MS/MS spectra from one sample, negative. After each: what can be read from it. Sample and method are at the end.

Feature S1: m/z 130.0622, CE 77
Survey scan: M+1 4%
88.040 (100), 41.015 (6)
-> Likely formula C4H9N3O2 ([M-H]-, ion C4H8N3O2-). Estimated probability 0.99. tR 6.4 min.
Ranked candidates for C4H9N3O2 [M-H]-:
- Creatine, CN(CC(=O)O)C(=N)N, p=0.42
- 2-carbamimidamidopropanoic acid, CC(NC(=N)N)C(=O)O, p=0.08
- other, p=0.50

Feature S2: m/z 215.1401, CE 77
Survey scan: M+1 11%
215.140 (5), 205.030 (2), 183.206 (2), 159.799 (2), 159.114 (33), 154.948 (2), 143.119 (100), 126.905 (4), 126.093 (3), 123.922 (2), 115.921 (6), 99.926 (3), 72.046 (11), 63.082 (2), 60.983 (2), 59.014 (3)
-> Likely formula C10H20N2O3 ([M-H]-, ion C10H19N2O3-). Likely class: Carboxylic acids and derivatives. Estimated probability 0.97. tR 6.8 min.

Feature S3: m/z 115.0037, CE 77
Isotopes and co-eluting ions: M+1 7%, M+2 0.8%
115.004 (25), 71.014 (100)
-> The ion is C4H3O4-. Estimated probability 1.00. tR 6.8 min.

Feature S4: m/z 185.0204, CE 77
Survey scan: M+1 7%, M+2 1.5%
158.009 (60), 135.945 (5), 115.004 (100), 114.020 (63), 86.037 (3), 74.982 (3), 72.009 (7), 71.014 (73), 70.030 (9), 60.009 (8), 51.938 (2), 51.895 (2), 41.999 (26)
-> Likely formula C6H6N2O5 ([M-H]-, ion C6H5N2O5-). Likely class: Carboxylic acids and derivatives. Estimated probability 0.99. tR 6.4 min.
Ranked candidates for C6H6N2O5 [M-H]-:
- N#CC(=O)NC(CC(=O)O)C(=O)O (in silico), p=0.20
- [C-]#[N+]C(=O)NC(CC(=O)O)C(=O)O (in silico), p=0.03
- other, p=0.77

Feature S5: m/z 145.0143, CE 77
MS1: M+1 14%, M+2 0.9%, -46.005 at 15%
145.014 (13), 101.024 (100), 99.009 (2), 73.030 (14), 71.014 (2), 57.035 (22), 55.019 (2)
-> The ion is C5H5O5-. Estimated probability 0.99. tR 6.7 min.

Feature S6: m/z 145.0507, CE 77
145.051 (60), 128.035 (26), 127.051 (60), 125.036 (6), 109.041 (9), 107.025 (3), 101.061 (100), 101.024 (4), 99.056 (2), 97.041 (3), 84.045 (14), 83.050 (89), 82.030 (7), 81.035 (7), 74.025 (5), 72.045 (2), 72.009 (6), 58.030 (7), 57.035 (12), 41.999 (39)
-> The ion is C6H9O4-. Likely class: Fatty Acyls. Estimated probability 1.00. tR 6.9 min.

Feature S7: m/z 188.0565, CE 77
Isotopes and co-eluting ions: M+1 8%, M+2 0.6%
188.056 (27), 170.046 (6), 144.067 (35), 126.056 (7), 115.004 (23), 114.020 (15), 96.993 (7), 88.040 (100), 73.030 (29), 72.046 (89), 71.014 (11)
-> The ion is C7H10NO5-. Likely class: Carboxylic acids and derivatives. Estimated probability 1.00. tR 6.8 min.

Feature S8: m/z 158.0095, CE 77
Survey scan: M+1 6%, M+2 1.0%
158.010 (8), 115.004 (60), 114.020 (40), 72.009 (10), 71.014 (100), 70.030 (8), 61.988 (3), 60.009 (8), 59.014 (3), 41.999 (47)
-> The ion is C5H4NO5-. Likely class: Carboxylic acids and derivatives. Estimated probability 1.00. tR 6.4 min.

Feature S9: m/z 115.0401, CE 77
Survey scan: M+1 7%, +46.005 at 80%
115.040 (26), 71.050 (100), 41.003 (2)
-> Likely formula C5H8O3 ([M-H]-, ion C5H7O3-). Estimated probability 0.99. tR 6.7 min.
Ranked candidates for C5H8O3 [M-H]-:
- 3-Oxopentanoic acid, CCC(=O)CC(=O)O, p=0.29
- 5-oxopentanoate, O=CCCCC(=O)O, p=0.07
- 4-hydroxypent-2-enoic acid, CC(O)C=CC(=O)O, p=0.06
- other, p=0.58

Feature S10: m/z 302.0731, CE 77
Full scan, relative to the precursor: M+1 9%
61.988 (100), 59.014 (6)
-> The ion is best explained as C8H16NO11-. tR 6.7 min.

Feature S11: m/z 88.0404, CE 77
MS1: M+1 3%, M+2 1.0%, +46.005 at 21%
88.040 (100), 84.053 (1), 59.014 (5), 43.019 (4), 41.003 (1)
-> Likely formula C3H7NO2 ([M-H]-, ion C3H6NO2-). Estimated probability 0.98. tR 6.7 min.
Ranked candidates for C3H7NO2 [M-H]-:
- Alanine, CC(N)C(=O)O, p=0.36
- beta-Alanine, NCCC(=O)O, p=0.09
- Lactamide, CC(O)C(N)=O, p=0.07
- Sarcosine, CNCC(=O)O, p=0.03
- other, p=0.45

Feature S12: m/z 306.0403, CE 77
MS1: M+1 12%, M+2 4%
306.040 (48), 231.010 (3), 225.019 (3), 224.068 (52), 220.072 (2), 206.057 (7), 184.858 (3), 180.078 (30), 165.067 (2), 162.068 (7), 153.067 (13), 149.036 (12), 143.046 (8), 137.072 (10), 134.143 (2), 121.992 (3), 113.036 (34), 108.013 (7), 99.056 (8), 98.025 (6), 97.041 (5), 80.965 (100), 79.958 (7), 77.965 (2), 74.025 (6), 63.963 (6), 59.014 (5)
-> The ion is C9H12N3O7S-. Likely class: Carboxylic acids and derivatives. Estimated probability 0.97. tR 6.3 min.

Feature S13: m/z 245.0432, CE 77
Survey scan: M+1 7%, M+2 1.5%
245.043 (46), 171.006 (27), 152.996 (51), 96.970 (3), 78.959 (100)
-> The ion is C6H14O8P-. Estimated probability 1.00. tR 6.4 min.

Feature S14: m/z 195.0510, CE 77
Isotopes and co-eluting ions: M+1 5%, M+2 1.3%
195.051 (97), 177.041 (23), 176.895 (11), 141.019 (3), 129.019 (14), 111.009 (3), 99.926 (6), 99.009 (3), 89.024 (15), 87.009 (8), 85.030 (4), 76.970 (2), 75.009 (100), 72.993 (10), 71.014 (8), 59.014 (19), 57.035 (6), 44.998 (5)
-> Level 3: C6H12O7 | [M-H]- | Gluconic acid or isomer | C(O)(CO)C(O)C(O)C(O)C(=O)O. Belongs to Organic oxygen compounds / Organooxygen compounds. tR 6.5 min.

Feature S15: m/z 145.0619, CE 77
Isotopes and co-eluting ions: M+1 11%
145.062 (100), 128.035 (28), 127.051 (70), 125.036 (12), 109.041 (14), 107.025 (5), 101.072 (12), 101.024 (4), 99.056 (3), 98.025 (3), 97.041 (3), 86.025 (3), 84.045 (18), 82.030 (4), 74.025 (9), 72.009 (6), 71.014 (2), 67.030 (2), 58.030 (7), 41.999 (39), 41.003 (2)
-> C5H10N2O3, seen as [M-H]-. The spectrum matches Glutamine, NC(=O)CCC(N)C(=O)O (MSI level 2). The isomer Ala-gly (CC(N)C(=O)NCC(=O)O) fits about as well. tR 6.8 min.

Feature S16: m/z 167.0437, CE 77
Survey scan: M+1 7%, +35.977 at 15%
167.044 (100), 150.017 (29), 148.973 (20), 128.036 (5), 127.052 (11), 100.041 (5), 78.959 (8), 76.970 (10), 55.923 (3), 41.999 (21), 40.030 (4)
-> Likely formula C5H10N2O3 ([M+Na-2H]-, ion C5H8N2NaO3-). Likely class: Carboxylic acids and derivatives. This ion alone may not settle the call. Estimated probability 0.92. tR 6.8 min.

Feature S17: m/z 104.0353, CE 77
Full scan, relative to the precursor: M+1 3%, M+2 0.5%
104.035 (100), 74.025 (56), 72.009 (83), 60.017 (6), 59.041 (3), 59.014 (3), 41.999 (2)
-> The ion is C3H6NO3-. Estimated probability 1.00. tR 6.9 min.

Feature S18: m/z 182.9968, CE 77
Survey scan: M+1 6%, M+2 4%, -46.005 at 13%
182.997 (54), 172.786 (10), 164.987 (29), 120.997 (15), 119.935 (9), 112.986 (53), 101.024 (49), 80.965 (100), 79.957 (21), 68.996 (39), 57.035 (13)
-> The ion is C4H7O6S-. Estimated probability 1.00. tR 6.9 min.

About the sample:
Source: Mus musculus
Instrument: Thermo orbitrap exploris 240
Genotype: control (empty vector)
Time: 2 h
Material: differentiated brown adipocytes
Treatment: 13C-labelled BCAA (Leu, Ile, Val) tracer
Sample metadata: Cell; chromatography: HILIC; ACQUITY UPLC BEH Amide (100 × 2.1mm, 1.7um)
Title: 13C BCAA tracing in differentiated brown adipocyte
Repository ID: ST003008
